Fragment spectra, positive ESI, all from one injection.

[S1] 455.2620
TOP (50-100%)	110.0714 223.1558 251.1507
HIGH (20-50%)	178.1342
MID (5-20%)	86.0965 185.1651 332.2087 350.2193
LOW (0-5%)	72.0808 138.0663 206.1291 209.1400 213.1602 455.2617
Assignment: Ion C20H35N6O6+, likely [M+H]+ of C20H34N6O6; structure open. Likely class: Polypeptides. Retention 1.4 min.
Annotated peaks: m/z 86.0965 C5H12N+ | m/z 110.0714 C5H8N3+ | m/z 178.1342 C10H16N3+ | m/z 185.1651 C10H21N2O+ | m/z 209.1400 C10H17N4O+ | m/z 223.1558 C11H19N4O+ | m/z 251.1507 C12H19N4O2+ | m/z 332.2087 C17H26N5O2+ (loss of C3H9NO4) | m/z 350.2193 C17H28N5O3+ (loss of C3H7NO3) | m/z 455.2617 C20H35N6O6+ precursor

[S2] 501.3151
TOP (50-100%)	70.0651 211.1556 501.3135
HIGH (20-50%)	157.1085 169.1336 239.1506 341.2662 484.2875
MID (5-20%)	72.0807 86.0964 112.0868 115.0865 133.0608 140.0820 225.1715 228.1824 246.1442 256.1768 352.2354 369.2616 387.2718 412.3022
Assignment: Ion C21H41N8O6+, likely [M+H]+ of C21H40N8O6; structure open. Retention 1.5 min.
Annotated peaks: m/z 70.0651 C4H8N+ | m/z 72.0807 C4H10N+ | m/z 86.0964 C5H12N+ | m/z 112.0868 C5H10N3+ | m/z 115.0865 C5H11N2O+ | m/z 133.0608 C4H9N2O3+ | m/z 140.0820 C6H10N3O+ | m/z 157.1085 C6H13N4O+ | m/z 169.1336 C9H17N2O+ | m/z 211.1556 C10H19N4O+ | m/z 225.1715 C11H21N4O+ | m/z 228.1824 C10H22N5O+ | m/z 239.1506 C11H19N4O2+ | m/z 246.1442 C10H20N3O4+ | m/z 256.1768 C11H22N5O2+ | m/z 341.2662 C16H33N6O2+ (loss of C5H8N2O4) | m/z 352.2354 C17H30N5O3+ (loss of C4H11N3O3) | m/z 369.2616 C17H33N6O3+ (loss of C4H8N2O3) | m/z 387.2718 C17H35N6O4+ (loss of C4H6N2O2) | m/z 412.3022 C19H38N7O3+ (loss of C2H3NO3) | m/z 484.2875 C21H38N7O6+ (loss of NH3) | m/z 501.3135 C21H41N8O6+ precursor
Candidates for C21H40N8O6 [M+H]+, with the chance of each: CCC(C)C(NC(=O)C(NC(=O)C(N)CCCNC(=N)N)C(C)C)C(=O)NC(CC(N)=O)C(=O)O (in silico) 0.07 | CC(C)CC(NC(=O)C(NC(=O)C(N)CCCNC(=N)N)C(C)C)C(=O)NC(CC(N)=O)C(=O)O (in silico) 0.06 | other 0.87

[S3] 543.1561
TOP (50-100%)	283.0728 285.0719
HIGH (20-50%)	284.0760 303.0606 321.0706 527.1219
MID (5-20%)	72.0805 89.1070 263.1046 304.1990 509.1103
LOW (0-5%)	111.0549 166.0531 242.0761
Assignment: Ion C20H32N4NaO8S2+, likely [2M+Na]+ of C10H16N2O4S; structure open. Likely class: Biotin and derivatives. Another ion of the same compound would help confirm this. Retention 1.5 min.
Annotated peaks: m/z 72.0805 C4H10N+ | m/z 89.1070 C4H13N2+ | m/z 111.0549 C5H7N2O+ | m/z 304.1990 C15H27N3NaO2+

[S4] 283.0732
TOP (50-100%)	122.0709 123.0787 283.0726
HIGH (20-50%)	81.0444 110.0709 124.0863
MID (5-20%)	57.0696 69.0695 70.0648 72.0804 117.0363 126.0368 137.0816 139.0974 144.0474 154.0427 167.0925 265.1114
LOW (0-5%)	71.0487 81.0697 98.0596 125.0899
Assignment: Ion C10H16N2NaO4S+, likely [M+Na]+ of C10H16N2O4S; structure open. Likely class: Biotin and derivatives. Another ion of the same compound would help confirm this. Retention 1.5 min.
Annotated peaks: m/z 57.0696 C4H9+ | m/z 69.0695 C5H9+ | m/z 70.0648 C4H8N+ | m/z 71.0487 C4H7O+ | m/z 72.0804 C4H10N+ | m/z 81.0444 C4H5N2+ | m/z 81.0697 C6H9+ | m/z 98.0596 C5H8NO+ (loss of C5H8NNaO3S) | m/z 117.0363 C5H9OS+ (loss of C5H7N2NaO3) | m/z 123.0787 C6H12NaO+ (loss of C4H4N2O3S) | m/z 126.0368 C6H8NS+ (loss of C4H8NNaO4) | m/z 137.0816 C5H13O4+ (loss of C5H3N2NaS) | m/z 144.0474 C6H10NOS+ (loss of C4H6NNaO3) | m/z 283.0726 C10H16N2NaO4S+ precursor

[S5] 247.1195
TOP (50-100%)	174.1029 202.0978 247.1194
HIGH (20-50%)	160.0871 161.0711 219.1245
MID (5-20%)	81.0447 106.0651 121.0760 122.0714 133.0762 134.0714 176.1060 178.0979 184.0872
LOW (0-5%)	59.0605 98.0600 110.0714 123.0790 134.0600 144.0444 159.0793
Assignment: Ion C12H15N4O2+, likely [M+H]+ of C12H14N4O2; structure open. Retention 1.5 min.
Annotated peaks: m/z 59.0605 C2H7N2+ (loss of C10H8N2O2) | m/z 81.0447 C4H5N2+ (loss of C8H10N2O2) | m/z 98.0600 C5H8NO+ (loss of C7H7N3O) | m/z 106.0651 C7H8N+ (loss of C5H7N3O2) | m/z 110.0714 C5H8N3+ (loss of C7H7NO2) | m/z 121.0760 C7H9N2+ (loss of C5H6N2O2) | m/z 122.0714 C6H8N3+ (loss of C6H7NO2) | m/z 134.0600 C8H8NO+ (loss of C4H7N3O) | m/z 134.0714 C7H8N3+ (loss of C5H7NO2) | m/z 144.0444 C9H6NO+ (loss of C3H9N3O) | m/z 160.0871 C9H10N3+ (loss of C3H5NO2) | m/z 161.0711 C9H9N2O+ (loss of C3H6N2O) | m/z 174.1029 C10H12N3+ (loss of C2H3NO2) | m/z 178.0979 C9H12N3O+ (loss of C3H3NO) | m/z 184.0872 C11H10N3+ (loss of CH5NO2) | m/z 202.0978 C11H12N3O+ (loss of CH3NO) | m/z 219.1245 C11H15N4O+ (loss of CO) | m/z 247.1194 C12H15N4O2+ precursor

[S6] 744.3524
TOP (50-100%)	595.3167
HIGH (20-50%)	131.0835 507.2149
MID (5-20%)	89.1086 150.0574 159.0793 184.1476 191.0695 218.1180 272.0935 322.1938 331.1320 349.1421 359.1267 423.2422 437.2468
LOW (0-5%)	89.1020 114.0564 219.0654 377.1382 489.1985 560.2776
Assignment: No confident match or formula. Retention 1.6 min.

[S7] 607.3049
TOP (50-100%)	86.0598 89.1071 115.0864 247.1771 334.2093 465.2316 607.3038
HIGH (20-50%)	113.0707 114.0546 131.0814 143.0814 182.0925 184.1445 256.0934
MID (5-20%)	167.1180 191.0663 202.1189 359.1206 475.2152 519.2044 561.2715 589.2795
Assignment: Ion C23H43N8O11+, likely [M+H]+ of C23H42N8O11; structure open. Likely class: Carboxylic acids and derivatives. Retention 1.6 min.
Annotated peaks: m/z 86.0598 C4H8NO+ | m/z 89.1071 C4H13N2+ | m/z 113.0707 C5H9N2O+ | m/z 114.0546 C5H8NO2+ | m/z 115.0864 C5H11N2O+ | m/z 131.0814 C5H11N2O2+ | m/z 143.0814 C6H11N2O2+ | m/z 167.1180 C9H15N2O+ | m/z 182.0925 C8H12N3O2+ | m/z 184.1445 C9H18N3O+ | m/z 191.0663 C6H11N2O5+ | m/z 202.1189 C8H16N3O3+ | m/z 247.1771 C10H23N4O3+ | m/z 334.2093 C13H28N5O5+ | m/z 359.1206 C13H19N4O8+ | m/z 475.2152 C18H31N6O9+ (loss of C5H12N2O2) | m/z 519.2044 C19H31N6O11+ (loss of C4H12N2) | m/z 607.3038 C23H43N8O11+ precursor
Candidates for C23H42N8O11 [M+H]+, with the chance of each: NCCCCNC(=O)C(CCCN(O)C=O)NC(=O)C(CO)NC(=O)C(NC(=O)C(CCCN)NC=O)C(O)C(=O)O (in silico) 0.13 | other 0.87

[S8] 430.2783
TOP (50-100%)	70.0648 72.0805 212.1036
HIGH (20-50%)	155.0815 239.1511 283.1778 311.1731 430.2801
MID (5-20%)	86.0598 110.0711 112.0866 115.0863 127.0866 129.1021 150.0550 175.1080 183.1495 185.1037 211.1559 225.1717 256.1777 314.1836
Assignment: Ion formula C18H36N7O5+; adduct and structure open. Another ion of the same compound would help confirm this. Retention 1.6 min.
Annotated peaks: m/z 70.0648 C4H8N+ | m/z 72.0805 C4H10N+ | m/z 86.0598 C4H8NO+ | m/z 110.0711 C5H8N3+ | m/z 112.0866 C5H10N3+ | m/z 115.0863 C5H11N2O+ | m/z 127.0866 C6H11N2O+ | m/z 129.1021 C6H13N2O+ | m/z 150.0550 C8H8NO2+ | m/z 155.0815 C7H11N2O2+ | m/z 175.1080 C7H15N2O3+ | m/z 183.1495 C10H19N2O+ | m/z 185.1037 C7H13N4O2+ | m/z 211.1559 C10H19N4O+ | m/z 212.1036 C9H14N3O3+ | m/z 225.1717 C11H21N4O+ | m/z 239.1511 C11H19N4O2+ (loss of C7H17N3O3) | m/z 256.1777 C11H22N5O2+ (loss of C7H14N2O3) | m/z 430.2801 C18H36N7O5+ precursor

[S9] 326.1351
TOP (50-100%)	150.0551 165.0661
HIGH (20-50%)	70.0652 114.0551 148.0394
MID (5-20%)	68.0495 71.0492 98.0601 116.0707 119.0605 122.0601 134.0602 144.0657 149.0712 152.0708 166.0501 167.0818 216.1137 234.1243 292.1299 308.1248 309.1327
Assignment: Ion C14H20N3O6+, likely [M+H]+ of C14H19N3O6; structure open. Retention 1.7 min.
Annotated peaks: m/z 68.0495 C4H6N+ | m/z 70.0652 C4H8N+ | m/z 71.0492 C4H7O+ | m/z 98.0601 C5H8NO+ | m/z 114.0551 C5H8NO2+ | m/z 116.0707 C5H10NO2+ | m/z 119.0605 C7H7N2+ | m/z 122.0601 C7H8NO+ | m/z 134.0602 C8H8NO+ (loss of C6H12N2O5) | m/z 144.0657 C6H10NO3+ (loss of C8H10N2O3) | m/z 148.0394 C8H6NO2+ (loss of C6H14N2O4) | m/z 149.0712 C8H9N2O+ (loss of C6H11NO5) | m/z 150.0551 C8H8NO2+ (loss of C6H12N2O4) | m/z 152.0708 C8H10NO2+ (loss of C6H10N2O4) | m/z 165.0661 C8H9N2O2+ (loss of C6H11NO4) | m/z 166.0501 C8H8NO3+ (loss of C6H12N2O3) | m/z 167.0818 C8H11N2O2+ (loss of C6H9NO4) | m/z 216.1137 C12H14N3O+ (loss of C2H6O5) | m/z 234.1243 C12H16N3O2+ (loss of C2H4O4) | m/z 308.1248 C14H18N3O5+ (loss of H2O)

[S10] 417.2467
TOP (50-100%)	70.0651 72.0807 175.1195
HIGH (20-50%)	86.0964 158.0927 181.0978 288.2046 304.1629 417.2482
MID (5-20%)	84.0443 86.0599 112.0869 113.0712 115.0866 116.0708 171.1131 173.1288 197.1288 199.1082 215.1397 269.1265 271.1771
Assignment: Ion C17H33N6O6+, likely [M+H]+ of C17H32N6O6; structure open. Likely class: Polypeptides. Retention 1.7 min.
Annotated peaks: m/z 70.0651 C4H8N+ | m/z 72.0807 C4H10N+ | m/z 84.0443 C4H6NO+ | m/z 86.0599 C4H8NO+ | m/z 86.0964 C5H12N+ | m/z 112.0869 C5H10N3+ | m/z 113.0712 C5H9N2O+ | m/z 115.0866 C5H11N2O+ | m/z 116.0708 C5H10NO2+ | m/z 158.0927 C6H12N3O2+ | m/z 171.1131 C8H15N2O2+ | m/z 173.1288 C8H17N2O2+ | m/z 175.1195 C6H15N4O2+ | m/z 181.0978 C9H13N2O2+ | m/z 197.1288 C10H17N2O2+ | m/z 199.1082 C9H15N2O3+ | m/z 215.1397 C10H19N2O3+ | m/z 271.1771 C12H23N4O3+ (loss of C5H10N2O3) | m/z 417.2482 C17H33N6O6+ precursor

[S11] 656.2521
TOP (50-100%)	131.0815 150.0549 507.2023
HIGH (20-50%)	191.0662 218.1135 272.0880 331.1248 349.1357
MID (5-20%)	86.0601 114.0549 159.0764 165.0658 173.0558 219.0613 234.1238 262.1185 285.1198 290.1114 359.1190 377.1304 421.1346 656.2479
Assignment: Ion formula C24H39N7NaO13+; adduct and structure open. Another ion of the same compound would help confirm this. Retention 1.8 min.
Annotated peaks: m/z 86.0601 C4H8NO+ | m/z 114.0549 C5H8NO2+ | m/z 131.0815 C5H11N2O2+ | m/z 150.0549 C8H8NO2+ | m/z 159.0764 C6H11N2O3+ | m/z 165.0658 C8H9N2O2+ | m/z 173.0558 C6H9N2O4+ | m/z 219.0613 C7H11N2O6+ | m/z 234.1238 C12H16N3O2+ | m/z 262.1185 C13H16N3O3+ | m/z 272.0880 C10H14N3O6+ | m/z 285.1198 C11H17N4O5+ | m/z 290.1114 C12H17N3NaO4+ | m/z 349.1357 C12H21N4O8+ | m/z 507.2023 C16H32N6NaO11+ (loss of C8H7NO2) | m/z 656.2479 C24H39N7NaO13+ precursor

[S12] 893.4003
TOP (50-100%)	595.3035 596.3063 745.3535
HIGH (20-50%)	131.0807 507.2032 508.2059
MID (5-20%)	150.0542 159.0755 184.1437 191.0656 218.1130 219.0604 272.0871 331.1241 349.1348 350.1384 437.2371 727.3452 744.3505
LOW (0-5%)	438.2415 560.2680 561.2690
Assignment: No confident match or formula. Retention 1.8 min.

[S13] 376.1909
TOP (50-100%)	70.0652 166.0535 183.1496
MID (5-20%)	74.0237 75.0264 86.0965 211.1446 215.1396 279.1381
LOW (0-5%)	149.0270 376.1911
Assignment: Ion C16H30N3O5S+, likely [M+H]+ of C16H29N3O5S; structure open. Retention 1.8 min.
Annotated peaks: m/z 70.0652 C4H8N+ | m/z 74.0237 C2H4NO2+ | m/z 75.0264 C3H7S+ | m/z 86.0965 C5H12N+ | m/z 166.0535 C5H12NO3S+ | m/z 183.1496 C10H19N2O+ (loss of C6H11NO4S) | m/z 211.1446 C11H19N2O2+ (loss of C5H11NO3S) | m/z 215.1396 C10H19N2O3+ (loss of C6H11NO2S) | m/z 279.1381 C11H23N2O4S+ (loss of C5H7NO) | m/z 376.1911 C16H30N3O5S+ precursor
Candidates for C16H29N3O5S [M+H]+, with the chance of each: CCC(C)C(NC(=O)C1CCCN1)C(=O)NC(CCS(C)=O)C(=O)O (in silico) 0.09 | CC(C)CC(NC(=O)C1CCCN1)C(=O)NC(CCS(C)=O)C(=O)O (in silico) 0.04 | other 0.87

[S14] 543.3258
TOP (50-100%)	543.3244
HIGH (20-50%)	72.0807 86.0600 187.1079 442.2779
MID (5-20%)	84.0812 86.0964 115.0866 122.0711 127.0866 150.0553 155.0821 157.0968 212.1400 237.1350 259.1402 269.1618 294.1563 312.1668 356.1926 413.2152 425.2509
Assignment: Formula C23H42N8O7 ([M+H]+), rings plus double bonds: 7. No structure assigned. Retention 1.9 min.
Annotated peaks: m/z 72.0807 C4H10N+ | m/z 84.0812 C5H10N+ | m/z 86.0600 C4H8NO+ | m/z 86.0964 C5H12N+ | m/z 115.0866 C5H11N2O+ | m/z 122.0711 C6H8N3+ | m/z 127.0866 C6H11N2O+ | m/z 150.0553 C8H8NO2+ | m/z 155.0821 C7H11N2O2+ | m/z 157.0968 C7H13N2O2+ | m/z 187.1079 C8H15N2O3+ | m/z 212.1400 C10H18N3O2+ | m/z 237.1350 C11H17N4O2+ | m/z 259.1402 C10H19N4O4+ | m/z 269.1618 C12H21N4O3+ | m/z 294.1563 C13H20N5O3+ | m/z 312.1668 C13H22N5O4+ | m/z 356.1926 C15H26N5O5+ (loss of C8H17N3O2) | m/z 413.2152 C17H29N6O6+ (loss of C6H14N2O) | m/z 425.2509 C19H33N6O5+ (loss of C4H10N2O2) | m/z 442.2779 C19H36N7O5+ (loss of C4H7NO2) | m/z 543.3244 C23H43N8O7+ precursor

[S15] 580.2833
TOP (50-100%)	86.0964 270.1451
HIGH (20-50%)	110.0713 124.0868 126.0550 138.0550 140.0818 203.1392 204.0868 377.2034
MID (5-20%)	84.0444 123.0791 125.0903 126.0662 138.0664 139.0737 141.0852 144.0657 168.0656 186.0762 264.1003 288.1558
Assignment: Ion C23H42N5O12+, likely [M+H]+ of C23H41N5O12; structure open. Likely class: Polypeptides. Retention 1.9 min.
Annotated peaks: m/z 84.0444 C4H6NO+ | m/z 86.0964 C5H12N+ | m/z 110.0713 C5H8N3+ | m/z 123.0791 C6H9N3+• | m/z 124.0868 C6H10N3+ | m/z 126.0550 C6H8NO2+ | m/z 126.0662 C5H8N3O+ | m/z 138.0550 C7H8NO2+ | m/z 138.0664 C6H8N3O+ | m/z 140.0818 C6H10N3O+ | m/z 144.0657 C6H10NO3+ | m/z 168.0656 C8H10NO3+ | m/z 186.0762 C8H12NO4+ | m/z 203.1392 C9H19N2O3+ | m/z 204.0868 C8H14NO5+ | m/z 270.1451 C12H20N3O4+ | m/z 288.1558 C12H22N3O5+ | m/z 377.2034 C15H29N4O7+

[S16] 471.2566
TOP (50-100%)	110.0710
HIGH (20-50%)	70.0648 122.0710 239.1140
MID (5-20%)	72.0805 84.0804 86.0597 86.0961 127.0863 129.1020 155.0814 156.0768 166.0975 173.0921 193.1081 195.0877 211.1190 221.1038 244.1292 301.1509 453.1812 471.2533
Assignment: Ion C20H35N6O7+, likely [M+H]+ of C20H34N6O7; structure open. Likely class: Polypeptides. Retention 1.9 min.
Annotated peaks: m/z 70.0648 C4H8N+ | m/z 72.0805 C4H10N+ | m/z 84.0804 C5H10N+ | m/z 86.0597 C4H8NO+ | m/z 86.0961 C5H12N+ | m/z 110.0710 C5H8N3+ | m/z 122.0710 C6H8N3+ | m/z 127.0863 C6H11N2O+ | m/z 129.1020 C6H13N2O+ | m/z 155.0814 C7H11N2O2+ | m/z 156.0768 C6H10N3O2+ | m/z 166.0975 C8H12N3O+ | m/z 173.0921 C7H13N2O3+ | m/z 195.0877 C8H11N4O2+ | m/z 211.1190 C9H15N4O2+ | m/z 221.1038 C10H13N4O2+ | m/z 239.1140 C10H15N4O3+ | m/z 244.1292 C10H18N3O4+ | m/z 301.1509 C12H21N4O5+ (loss of C8H14N2O2) | m/z 471.2533 C20H35N6O7+ precursor

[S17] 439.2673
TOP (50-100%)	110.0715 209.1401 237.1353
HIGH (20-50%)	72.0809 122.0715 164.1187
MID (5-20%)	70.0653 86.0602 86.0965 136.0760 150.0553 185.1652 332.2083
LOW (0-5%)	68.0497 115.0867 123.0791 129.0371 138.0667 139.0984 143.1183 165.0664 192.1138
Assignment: Ion C20H35N6O5+, likely [M+H]+ of C20H34N6O5; structure open. Likely class: Polypeptides. Retention 2.0 min.
Annotated peaks: m/z 70.0653 C4H8N+ | m/z 72.0809 C4H10N+ | m/z 86.0602 C4H8NO+ | m/z 86.0965 C5H12N+ | m/z 110.0715 C5H8N3+ | m/z 115.0867 C5H11N2O+ | m/z 122.0715 C6H8N3+ | m/z 136.0760 C8H10NO+ | m/z 139.0984 C6H11N4+ | m/z 150.0553 C8H8NO2+ | m/z 164.1187 C9H14N3+ | m/z 185.1652 C10H21N2O+ | m/z 209.1401 C10H17N4O+ | m/z 237.1353 C11H17N4O2+ | m/z 332.2083 C17H26N5O2+ (loss of C3H9NO3)

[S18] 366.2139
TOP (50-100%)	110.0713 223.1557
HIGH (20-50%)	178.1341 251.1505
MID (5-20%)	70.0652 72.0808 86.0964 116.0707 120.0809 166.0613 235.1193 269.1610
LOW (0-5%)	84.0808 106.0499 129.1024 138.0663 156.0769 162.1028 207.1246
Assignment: Ion C17H28N5O4+, likely [M+H]+ of C17H27N5O4; structure open. Likely class: Carboxylic acids and derivatives. Retention 2.1 min.
Annotated peaks: m/z 70.0652 C4H8N+ | m/z 72.0808 C4H10N+ | m/z 86.0964 C5H12N+ | m/z 110.0713 C5H8N3+ | m/z 116.0707 C5H10NO2+ | m/z 120.0809 C8H10N+ | m/z 138.0663 C6H8N3O+ | m/z 166.0613 C7H8N3O2+ | m/z 178.1341 C10H16N3+ (loss of C7H12N2O4) | m/z 223.1557 C11H19N4O+ (loss of C6H9NO3) | m/z 235.1193 C11H15N4O2+ (loss of C6H13NO2) | m/z 251.1505 C12H19N4O2+ (loss of C5H9NO2) | m/z 269.1610 C12H21N4O3+ (loss of C5H7NO)
Candidates for C17H27N5O4 [M+H]+, with the chance of each: CC(C)CC(NC(=O)C(N)Cc1cnc[nH]1)C(=O)N1CCCC1C(=O)O 0.44 | CCC(C)C(NC(=O)C(N)Cc1cnc[nH]1)C(=O)N1CCCC1C(=O)O 0.16 | other 0.40

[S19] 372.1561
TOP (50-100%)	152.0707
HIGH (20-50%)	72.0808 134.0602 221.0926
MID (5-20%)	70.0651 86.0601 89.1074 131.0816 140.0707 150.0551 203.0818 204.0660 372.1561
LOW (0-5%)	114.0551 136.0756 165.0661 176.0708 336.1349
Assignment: Ion C19H22N3O5+, likely [M+H]+ of C19H21N3O5; structure open. Retention 2.1 min.
Annotated peaks: m/z 70.0651 C4H8N+ | m/z 72.0808 C4H10N+ | m/z 86.0601 C4H8NO+ | m/z 89.1074 C4H13N2+ | m/z 131.0816 C5H11N2O2+ | m/z 134.0602 C8H8NO+ | m/z 140.0707 C7H10NO2+ | m/z 150.0551 C8H8NO2+ | m/z 152.0707 C8H10NO2+ | m/z 165.0661 C8H9N2O2+ | m/z 203.0818 C11H11N2O2+ (loss of C8H11NO3) | m/z 204.0660 C11H10NO3+ (loss of C8H12N2O2) | m/z 221.0926 C11H13N2O3+ (loss of C8H9NO2) | m/z 372.1561 C19H22N3O5+ precursor

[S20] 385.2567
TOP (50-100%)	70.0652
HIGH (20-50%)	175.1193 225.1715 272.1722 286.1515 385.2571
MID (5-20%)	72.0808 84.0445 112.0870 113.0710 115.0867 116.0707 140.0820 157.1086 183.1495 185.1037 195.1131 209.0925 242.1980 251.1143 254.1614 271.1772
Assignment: Ion C17H33N6O4+, likely [M+H]+ of C17H32N6O4; structure open. Retention 2.1 min.
Annotated peaks: m/z 70.0652 C4H8N+ | m/z 72.0808 C4H10N+ | m/z 84.0445 C4H6NO+ | m/z 112.0870 C5H10N3+ | m/z 113.0710 C5H9N2O+ | m/z 115.0867 C5H11N2O+ | m/z 116.0707 C5H10NO2+ | m/z 140.0820 C6H10N3O+ | m/z 157.1086 C6H13N4O+ | m/z 175.1193 C6H15N4O2+ | m/z 183.1495 C10H19N2O+ | m/z 185.1037 C7H13N4O2+ | m/z 195.1131 C10H15N2O2+ (loss of C7H18N4O2) | m/z 209.0925 C10H13N2O3+ (loss of C7H20N4O) | m/z 225.1715 C11H21N4O+ (loss of C6H12N2O3) | m/z 242.1980 C11H24N5O+ (loss of C6H9NO3) | m/z 254.1614 C11H20N5O2+ (loss of C6H13NO2) | m/z 271.1772 C12H23N4O3+ (loss of C5H10N2O) | m/z 272.1722 C11H22N5O3+ (loss of C6H11NO) | m/z 286.1515 C11H20N5O4+ (loss of C6H13N) | m/z 385.2571 C17H33N6O4+ precursor

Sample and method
Species: Burkholderia
MS platform: Orbitrap ID-X
Preparation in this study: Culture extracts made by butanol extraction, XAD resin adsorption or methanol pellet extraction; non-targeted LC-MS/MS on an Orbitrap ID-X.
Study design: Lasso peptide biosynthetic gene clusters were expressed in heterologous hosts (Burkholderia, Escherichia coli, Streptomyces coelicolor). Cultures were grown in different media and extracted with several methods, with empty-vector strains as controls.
This injection: method: Orbitrap ID-X LC-MS/MS; extract: XAD resin; genotype: empty vector control
Dataset: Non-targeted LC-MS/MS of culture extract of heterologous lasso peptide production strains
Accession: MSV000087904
